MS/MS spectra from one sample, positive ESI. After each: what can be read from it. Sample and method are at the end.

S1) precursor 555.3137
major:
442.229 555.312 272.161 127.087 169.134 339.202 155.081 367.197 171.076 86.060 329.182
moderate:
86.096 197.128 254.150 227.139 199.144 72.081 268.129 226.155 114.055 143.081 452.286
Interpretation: Ion C25H43N6O8+, likely [M+H]+ of C25H42N6O8; structure open. Class: Polypeptides. Confidence 0.97. RT 162 s.
Peak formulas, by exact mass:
  72.081 C4H10N+
  86.060 C4H8NO+
  86.096 C5H12N+
  114.055 C5H8NO2+
  143.081 C6H11N2O2+
  169.134 C9H17N2O+
  171.076 C7H11N2O3+
  197.128 C10H17N2O2+
  199.144 C10H19N2O2+
  226.155 C11H20N3O2+
  227.139 C11H19N2O3+
  254.150 C12H20N3O3+
  268.129 C12H18N3O4+
  272.161 C12H22N3O4+
  329.182 C14H25N4O5+
  367.197 C17H27N4O5+ (C8H16N2O3 lost)
  442.229 C19H32N5O7+ (C6H11NO lost)
  452.286 C22H38N5O5+ (C3H5NO3 lost)
  555.312 C25H43N6O8+ (precursor)

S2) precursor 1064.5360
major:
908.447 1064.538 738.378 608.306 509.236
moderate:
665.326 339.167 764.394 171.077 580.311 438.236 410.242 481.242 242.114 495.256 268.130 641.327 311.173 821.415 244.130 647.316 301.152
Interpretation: Not annotated. RT 162 s.

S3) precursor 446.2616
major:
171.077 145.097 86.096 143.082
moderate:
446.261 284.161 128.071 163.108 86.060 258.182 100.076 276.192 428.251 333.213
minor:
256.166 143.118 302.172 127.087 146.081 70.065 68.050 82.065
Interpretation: Ion C19H36N5O7+, likely [M+H]+ of C19H35N5O7; structure open. Confidence 0.98. RT 165 s.
Peak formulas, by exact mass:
  86.060 C4H8NO+
  86.096 C5H12N+
  100.076 C5H10NO+
  128.071 C6H10NO2+
  143.082 C6H11N2O2+
  143.118 C7H15N2O+
  145.097 C6H13N2O2+
  163.108 C6H15N2O3+
  171.077 C7H11N2O3+
  256.166 C12H22N3O3+ (C7H14N2O4 lost)
  258.182 C12H24N3O3+ (C7H12N2O4 lost)
  276.192 C12H26N3O4+ (C7H10N2O3 lost)
  284.161 C13H22N3O4+ (C6H14N2O3 lost)
  333.213 C14H29N4O5+ (C5H7NO2 lost)
  428.251 C19H34N5O6+ (H2O lost)
  446.261 C19H36N5O7+ (precursor)

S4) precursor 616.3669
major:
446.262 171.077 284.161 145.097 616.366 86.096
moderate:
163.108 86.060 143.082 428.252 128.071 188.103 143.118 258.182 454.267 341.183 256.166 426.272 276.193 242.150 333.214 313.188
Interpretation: Ion C27H50N7O9+, likely [M+H]+ of C27H49N7O9; structure open. Class: Carboxylic acids and derivatives. Confidence 0.94. RT 165 s.
Peak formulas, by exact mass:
  86.060 C4H8NO+
  86.096 C5H12N+
  128.071 C6H10NO2+
  143.082 C6H11N2O2+
  143.118 C7H15N2O+
  145.097 C6H13N2O2+
  163.108 C6H15N2O3+
  171.077 C7H11N2O3+
  188.103 C7H14N3O3+
  242.150 C11H20N3O3+
  256.166 C12H22N3O3+
  258.182 C12H24N3O3+
  313.188 C14H25N4O4+
  333.214 C14H29N4O5+
  341.183 C15H25N4O5+
  426.272 C20H36N5O5+ (C7H14N2O4 lost)
  446.262 C19H36N5O7+ (C8H14N2O2 lost)
  454.267 C21H36N5O6+ (C6H14N2O3 lost)
  616.366 C27H50N7O9+ (precursor)

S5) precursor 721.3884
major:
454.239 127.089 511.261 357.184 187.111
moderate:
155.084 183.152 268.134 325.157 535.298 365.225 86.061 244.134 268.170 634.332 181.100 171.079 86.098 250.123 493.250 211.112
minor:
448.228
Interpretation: Unknown. RT 165 s.

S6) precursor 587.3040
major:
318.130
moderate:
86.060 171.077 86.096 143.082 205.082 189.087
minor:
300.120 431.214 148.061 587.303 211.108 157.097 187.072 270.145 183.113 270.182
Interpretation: Ion C25H43N6O10+, likely [M+H]+ of C25H42N6O10; structure open. Class: Carboxylic acids and derivatives. Confidence 0.98. RT 166 s.
Peak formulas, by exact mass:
  86.060 C4H8NO+
  86.096 C5H12N+
  143.082 C6H11N2O2+
  171.077 C7H11N2O3+
  189.087 C7H13N2O4+
  205.082 C7H13N2O5+
  318.130 C12H20N3O7+
  587.303 C25H43N6O10+ (precursor)

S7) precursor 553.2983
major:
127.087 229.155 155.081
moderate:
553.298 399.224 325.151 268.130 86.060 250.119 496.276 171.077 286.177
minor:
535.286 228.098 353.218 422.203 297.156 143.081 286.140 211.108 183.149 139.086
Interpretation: Ion C25H41N6O8+, likely [M+H]+ of C25H40N6O8; structure open. Class: Polypeptides. Confidence 1.00. RT 168 s.
Peak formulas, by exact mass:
  86.060 C4H8NO+
  171.077 C7H11N2O3+
  229.155 C11H21N2O3+
  250.119 C12H16N3O3+
  268.130 C12H18N3O4+
  286.177 C13H24N3O4+
  325.151 C14H21N4O5+
  399.224 C18H31N4O6+ (C7H10N2O2 lost)
  496.276 C23H38N5O7+ (C2H3NO lost)
  553.298 C25H41N6O8+ (precursor)
Ranked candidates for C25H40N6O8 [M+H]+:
  CCC(C)C(NC(=O)C1CCCN1C(=O)CNC(=O)C1CC(O)CN1C(=O)C1CCCN1C(=O)CN)C(=O)O (in silico): 9%
  CC(C)CC(NC(=O)C1CCCN1C(=O)CNC(=O)C1CC(O)CN1C(=O)C1CCCN1C(=O)CN)C(=O)O (in silico): 3%
  none of these: 88%

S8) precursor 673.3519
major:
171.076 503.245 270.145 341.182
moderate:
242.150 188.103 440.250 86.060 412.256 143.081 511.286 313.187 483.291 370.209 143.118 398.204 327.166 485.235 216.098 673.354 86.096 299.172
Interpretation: Ion C28H49N8O11+, likely [M+H]+ of C28H48N8O11; structure open. Confidence 0.93. RT 169 s.
Peak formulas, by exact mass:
  86.060 C4H8NO+
  86.096 C5H12N+
  143.081 C6H11N2O2+
  143.118 C7H15N2O+
  171.076 C7H11N2O3+
  188.103 C7H14N3O3+
  216.098 C8H14N3O4+
  242.150 C11H20N3O3+
  270.145 C12H20N3O4+
  485.235 C20H33N6O8+ (C8H16N2O3 lost)
  503.245 C20H35N6O9+ (C8H14N2O2 lost)
  673.354 C28H49N8O11+ (precursor)

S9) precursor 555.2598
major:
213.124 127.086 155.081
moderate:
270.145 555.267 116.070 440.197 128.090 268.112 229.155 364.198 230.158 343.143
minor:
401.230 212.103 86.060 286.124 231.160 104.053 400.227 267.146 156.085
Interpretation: Ion C24H39N6O7S+, likely [M+H]+ of C24H38N6O7S; structure open. Class: Polypeptides. Confidence 0.99. RT 169 s.
Peak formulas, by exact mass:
  86.060 C4H8NO+
  116.070 C5H10NO2+
  212.103 C9H14N3O3+
  213.124 C10H17N2O3+
  229.155 C11H21N2O3+
  230.158 C12H24NOS+
  270.145 C12H20N3O4+
  364.198 C17H26N5O4+ (C7H13NO3S lost)
  440.197 C19H30N5O5S+ (C5H9NO2 lost)

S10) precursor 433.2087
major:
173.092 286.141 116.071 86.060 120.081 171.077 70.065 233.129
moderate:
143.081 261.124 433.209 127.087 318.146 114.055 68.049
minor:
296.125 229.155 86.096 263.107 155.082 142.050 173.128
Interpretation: Ion C21H29N4O6+, likely [M+H]+ of C21H28N4O6; structure open. Class: Carboxylic acids and derivatives. Confidence 1.00. RT 169 s.
Peak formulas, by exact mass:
  68.049 C4H6N+
  70.065 C4H8N+
  86.060 C4H8NO+
  114.055 C5H8NO2+
  116.071 C5H10NO2+
  120.081 C8H10N+
  143.081 C6H11N2O2+
  171.077 C7H11N2O3+
  173.092 C7H13N2O3+
  229.155 C11H21N2O3+
  233.129 C13H17N2O2+
  261.124 C14H17N2O3+ (C7H12N2O3 lost)
  286.141 C12H20N3O5+ (C9H9NO lost)
  296.125 C13H18N3O5+ (C8H11NO lost)
  318.146 C16H20N3O4+ (C5H9NO2 lost)
  433.209 C21H29N4O6+ (precursor)
Ranked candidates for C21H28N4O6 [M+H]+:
  NC(Cc1ccccc1)C(=O)N1CC(O)CC1C(=O)NCC(=O)N1CCCC1C(=O)O (in silico): 22%
  none of these: 78%

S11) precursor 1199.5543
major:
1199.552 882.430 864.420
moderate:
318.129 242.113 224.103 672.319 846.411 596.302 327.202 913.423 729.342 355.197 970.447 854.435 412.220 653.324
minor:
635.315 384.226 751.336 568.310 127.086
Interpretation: Unknown. RT 170 s.

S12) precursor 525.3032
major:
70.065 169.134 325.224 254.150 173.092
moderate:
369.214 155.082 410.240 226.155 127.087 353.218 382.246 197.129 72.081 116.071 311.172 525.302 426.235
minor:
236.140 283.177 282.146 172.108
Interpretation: Ion C24H41N6O7+, likely [M+H]+ of C24H40N6O7; structure open. Class: Polypeptides. Confidence 0.98. RT 172 s.
Peak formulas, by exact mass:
  70.065 C4H8N+
  72.081 C4H10N+
  116.071 C5H10NO2+
  169.134 C9H17N2O+
  172.108 C7H14N3O2+
  173.092 C7H13N2O3+
  197.129 C10H17N2O2+
  226.155 C11H20N3O2+
  236.140 C12H18N3O2+
  254.150 C12H20N3O3+
  282.146 C13H20N3O4+
  283.177 C13H23N4O3+
  311.172 C14H23N4O4+
  325.224 C16H29N4O3+
  353.218 C17H29N4O4+ (C7H12N2O3 lost)
  369.214 C17H29N4O5+ (C7H12N2O2 lost)
  382.246 C18H32N5O4+ (C6H9NO3 lost)
  410.240 C19H32N5O5+ (C5H9NO2 lost)
  426.235 C19H32N5O6+ (C5H9NO lost)
  525.302 C24H41N6O7+ (precursor)

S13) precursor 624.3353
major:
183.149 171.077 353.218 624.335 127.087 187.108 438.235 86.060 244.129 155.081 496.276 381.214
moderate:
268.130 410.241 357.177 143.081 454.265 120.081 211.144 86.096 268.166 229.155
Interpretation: Ion C28H46N7O9+, likely [M+H]+ of C28H45N7O9; structure open. Class: Polypeptides. Confidence 0.94. RT 173 s.
Peak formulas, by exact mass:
  86.060 C4H8NO+
  86.096 C5H12N+
  120.081 C8H10N+
  143.081 C6H11N2O2+
  171.077 C7H11N2O3+
  183.149 C10H19N2O+
  187.108 C8H15N2O3+
  211.144 C11H19N2O2+
  229.155 C11H21N2O3+
  244.129 C10H18N3O4+
  268.166 C13H22N3O3+
  357.177 C15H25N4O6+
  381.214 C18H29N4O5+
  410.241 C19H32N5O5+
  438.235 C20H32N5O6+ (C8H14N2O3 lost)
  454.265 C21H36N5O6+ (C7H10N2O3 lost)
  496.276 C23H38N5O7+ (C5H8N2O2 lost)
  624.335 C28H46N7O9+ (precursor)

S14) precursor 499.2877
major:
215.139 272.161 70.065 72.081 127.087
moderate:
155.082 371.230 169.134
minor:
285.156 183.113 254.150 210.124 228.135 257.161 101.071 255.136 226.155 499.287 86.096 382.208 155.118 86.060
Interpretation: Ion C22H39N6O7+, likely [M+H]+ of C22H38N6O7; structure open. Class: Polypeptides. Confidence 0.99. RT 174 s.
Peak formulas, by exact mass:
  70.065 C4H8N+
  72.081 C4H10N+
  169.134 C9H17N2O+
  215.139 C10H19N2O3+
  272.161 C12H22N3O4+
  371.230 C17H31N4O5+ (C5H8N2O2 lost)
  499.287 C22H39N6O7+ (precursor)

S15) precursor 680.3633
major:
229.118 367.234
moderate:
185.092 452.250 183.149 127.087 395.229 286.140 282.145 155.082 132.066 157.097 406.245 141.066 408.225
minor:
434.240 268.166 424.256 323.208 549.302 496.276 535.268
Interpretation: Ion C31H50N7O10+, likely [M+H]+ of C31H49N7O10; structure open. Class: Polypeptides. Confidence 0.98. RT 174 s.
Peak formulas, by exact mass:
  132.066 C5H10NO3+
  141.066 C6H9N2O2+
  157.097 C7H13N2O2+
  183.149 C10H19N2O+
  185.092 C8H13N2O3+
  229.118 C10H17N2O4+
  268.166 C13H22N3O3+
  408.225 C19H30N5O5+
  424.256 C20H34N5O5+

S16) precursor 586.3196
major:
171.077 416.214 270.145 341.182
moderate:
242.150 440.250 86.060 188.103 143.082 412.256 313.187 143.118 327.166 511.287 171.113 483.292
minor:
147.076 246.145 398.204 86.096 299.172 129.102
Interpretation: Ion C25H44N7O9+, likely [M+H]+ of C25H43N7O9; structure open. Confidence 0.97. RT 175 s.
Peak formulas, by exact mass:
  86.060 C4H8NO+
  143.082 C6H11N2O2+
  143.118 C7H15N2O+
  147.076 C5H11N2O3+
  171.077 C7H11N2O3+
  171.113 C8H15N2O2+
  188.103 C7H14N3O3+
  242.150 C11H20N3O3+
  313.187 C14H25N4O4+
  398.204 C17H28N5O6+ (C8H16N2O3 lost)
  416.214 C17H30N5O7+ (C8H14N2O2 lost)
  440.250 C20H34N5O6+ (C5H10N2O3 lost)
  483.292 C22H39N6O6+ (C3H5NO3 lost)
  511.287 C23H39N6O7+ (C2H5NO2 lost)

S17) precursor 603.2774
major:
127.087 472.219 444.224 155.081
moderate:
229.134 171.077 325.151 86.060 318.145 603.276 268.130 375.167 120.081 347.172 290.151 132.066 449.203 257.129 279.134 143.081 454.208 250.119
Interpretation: Ion C28H39N6O9+, likely [M+H]+ of C28H38N6O9; structure open. Confidence 0.99. RT 175 s.
Peak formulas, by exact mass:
  86.060 C4H8NO+
  120.081 C8H10N+
  132.066 C5H10NO3+
  143.081 C6H11N2O2+
  171.077 C7H11N2O3+
  229.134 C14H17N2O+
  250.119 C12H16N3O3+
  257.129 C15H17N2O2+
  268.130 C12H18N3O4+
  290.151 C15H20N3O3+
  318.145 C16H20N3O4+
  375.167 C18H23N4O5+
  449.203 C21H29N4O7+ (C7H10N2O2 lost)
  472.219 C23H30N5O6+ (C5H9NO3 lost)
  603.276 C28H39N6O9+ (precursor)
Ranked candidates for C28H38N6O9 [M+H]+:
  NCC(=O)N1CCCC1C(=O)N1CC(O)CC1C(=O)NCC(=O)NC(Cc1ccccc1)C(=O)N1CC(O)CC1C(=O)O (in silico): 17%
  NCC(=O)N1CCCC1C(=O)NC(Cc1ccc(O)cc1)C(=O)NCC(=O)N1CCCC1C(=O)N1CC(O)CC1C(=O)O: 3%
  none of these: 80%

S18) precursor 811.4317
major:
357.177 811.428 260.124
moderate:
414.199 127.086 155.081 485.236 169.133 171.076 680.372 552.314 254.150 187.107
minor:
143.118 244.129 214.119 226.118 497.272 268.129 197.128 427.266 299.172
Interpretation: No confident match or formula. RT 177 s.

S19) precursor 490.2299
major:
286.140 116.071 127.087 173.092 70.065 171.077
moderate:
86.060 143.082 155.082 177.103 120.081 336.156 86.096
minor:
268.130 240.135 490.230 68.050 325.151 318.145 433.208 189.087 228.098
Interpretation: Ion C23H32N5O7+, likely [M+H]+ of C23H31N5O7; structure open. Confidence 0.98. RT 177 s.
Peak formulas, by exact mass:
  70.065 C4H8N+
  86.060 C4H8NO+
  86.096 C5H12N+
  116.071 C5H10NO2+
  120.081 C8H10N+
  143.082 C6H11N2O2+
  171.077 C7H11N2O3+
  173.092 C7H13N2O3+
  177.103 C10H13N2O+
  286.140 C12H20N3O5+
  336.156 C16H22N3O5+ (C7H10N2O2 lost)
  490.230 C23H32N5O7+ (precursor)
Ranked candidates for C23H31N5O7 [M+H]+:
  Gly-Phe-Hyp-Gly-Pro, NCC(=O)NC(Cc1ccccc1)C(=O)N1CC(O)CC1C(=O)NCC(=O)N1CCCC1C(=O)O: 49%
  NCC(=O)N1CCCC1C(=O)N1CC(O)CC1C(=O)NCC(=O)NC(Cc1ccccc1)C(=O)O (in silico): 6%
  none of these: 45%

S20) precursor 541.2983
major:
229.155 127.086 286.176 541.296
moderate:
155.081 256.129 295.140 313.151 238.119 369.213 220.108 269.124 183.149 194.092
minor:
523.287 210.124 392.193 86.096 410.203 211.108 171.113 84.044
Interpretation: Ion C24H41N6O8+, likely [M+H]+ of C24H40N6O8; structure open. Class: Polypeptides. Confidence 0.99. RT 179 s.
Peak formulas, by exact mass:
  183.149 C10H19N2O+
  194.092 C9H12N3O2+
  210.124 C10H16N3O2+
  220.108 C11H14N3O2+
  229.155 C11H21N2O3+
  238.119 C11H16N3O3+
  256.129 C11H18N3O4+
  286.176 C13H24N3O4+
  295.140 C13H19N4O4+
  313.151 C13H21N4O5+
  369.213 C17H29N4O5+ (C7H12N2O3 lost)
  523.287 C24H39N6O7+ (H2O lost)
  541.296 C24H41N6O8+ (precursor)

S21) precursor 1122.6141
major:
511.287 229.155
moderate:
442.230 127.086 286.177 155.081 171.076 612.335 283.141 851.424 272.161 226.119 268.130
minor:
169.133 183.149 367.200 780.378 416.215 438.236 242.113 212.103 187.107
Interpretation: Ion C50H84N13O16+, likely [2M+NH4]+ of C25H40N6O8; structure open. Another ion of the same compound would help confirm this. Confidence 0.92. RT 180 s.
Peak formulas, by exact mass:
  169.133 C9H17N2O+
  171.076 C7H11N2O3+
  183.149 C10H19N2O+
  226.119 C10H16N3O3+
  229.155 C11H21N2O3+
  272.161 C12H22N3O4+
  367.200 C18H23N8O+

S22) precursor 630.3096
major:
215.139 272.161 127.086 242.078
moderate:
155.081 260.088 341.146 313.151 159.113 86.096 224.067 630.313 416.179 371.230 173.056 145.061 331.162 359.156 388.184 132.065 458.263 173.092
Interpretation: Ion C26H44N7O11+, likely [M+H]+ of C26H43N7O11; structure open. Confidence 0.95. RT 181 s.
Peak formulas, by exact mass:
  86.096 C5H12N+
  132.065 C5H10NO3+
  145.061 C5H9N2O3+
  159.113 C7H15N2O2+
  173.056 C6H9N2O4+
  173.092 C7H13N2O3+
  215.139 C10H19N2O3+
  224.067 C9H10N3O4+
  313.151 C13H21N4O5+
  331.162 C13H23N4O6+
  341.146 C14H21N4O6+
  630.313 C26H44N7O11+ (precursor)

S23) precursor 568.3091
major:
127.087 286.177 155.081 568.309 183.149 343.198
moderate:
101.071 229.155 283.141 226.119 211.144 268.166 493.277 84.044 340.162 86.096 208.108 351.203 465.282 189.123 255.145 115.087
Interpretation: Ion C25H42N7O8+, likely [M+H]+ of C25H41N7O8; structure open. Class: Polypeptides. Confidence 0.94. RT 183 s.
Peak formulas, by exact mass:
  84.044 C4H6NO+
  86.096 C5H12N+
  101.071 C4H9N2O+
  115.087 C5H11N2O+
  183.149 C10H19N2O+
  189.123 C8H17N2O3+
  208.108 C10H14N3O2+
  211.144 C11H19N2O2+
  226.119 C10H16N3O3+
  229.155 C11H21N2O3+
  255.145 C11H19N4O3+
  268.166 C13H22N3O3+
  283.141 C12H19N4O4+
  340.162 C14H22N5O5+
  343.198 C15H27N4O5+
  465.282 C22H37N6O5+ (C3H5NO3 lost)
  493.277 C23H37N6O6+ (C2H5NO2 lost)
  568.309 C25H42N7O8+ (precursor)

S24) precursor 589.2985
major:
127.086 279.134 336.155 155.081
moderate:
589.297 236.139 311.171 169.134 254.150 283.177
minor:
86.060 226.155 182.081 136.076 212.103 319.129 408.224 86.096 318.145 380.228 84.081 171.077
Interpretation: Ion C28H41N6O8+, likely [M+H]+ of C28H40N6O8; structure open. Confidence 0.99. RT 184 s.
Peak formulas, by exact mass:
  86.060 C4H8NO+
  169.134 C9H17N2O+
  226.155 C11H20N3O2+
  236.139 C12H18N3O2+
  254.150 C12H20N3O3+
  279.134 C14H19N2O4+
  283.177 C13H23N4O3+
  336.155 C16H22N3O5+
  589.297 C28H41N6O8+ (precursor)

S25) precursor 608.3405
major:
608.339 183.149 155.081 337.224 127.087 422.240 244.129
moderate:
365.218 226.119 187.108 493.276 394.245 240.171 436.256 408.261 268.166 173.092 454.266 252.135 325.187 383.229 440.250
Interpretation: Ion C28H46N7O8+, likely [M+H]+ of C28H45N7O8; structure open. Class: Polypeptides. Confidence 0.96. RT 185 s.
Peak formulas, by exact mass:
  173.092 C7H13N2O3+
  183.149 C10H19N2O+
  187.108 C8H15N2O3+
  226.119 C10H16N3O3+
  240.171 C12H22N3O2+
  244.129 C10H18N3O4+
  252.135 C12H18N3O3+
  268.166 C13H22N3O3+
  383.229 C18H31N4O5+
  422.240 C20H32N5O5+ (C8H14N2O3 lost)
  436.256 C21H34N5O5+ (C7H12N2O3 lost)
  440.250 C20H34N5O6+ (C8H12N2O2 lost)
  454.266 C21H36N5O6+ (C7H10N2O2 lost)
  493.276 C23H37N6O6+ (C5H9NO2 lost)
  608.339 C28H46N7O8+ (precursor)

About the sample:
Source: Burkholderia
Acquired on: Orbitrap ID-X
Method: Orbitrap ID-X LC-MS/MS
Extract: XAD resin
Medium: 2S4G
Title: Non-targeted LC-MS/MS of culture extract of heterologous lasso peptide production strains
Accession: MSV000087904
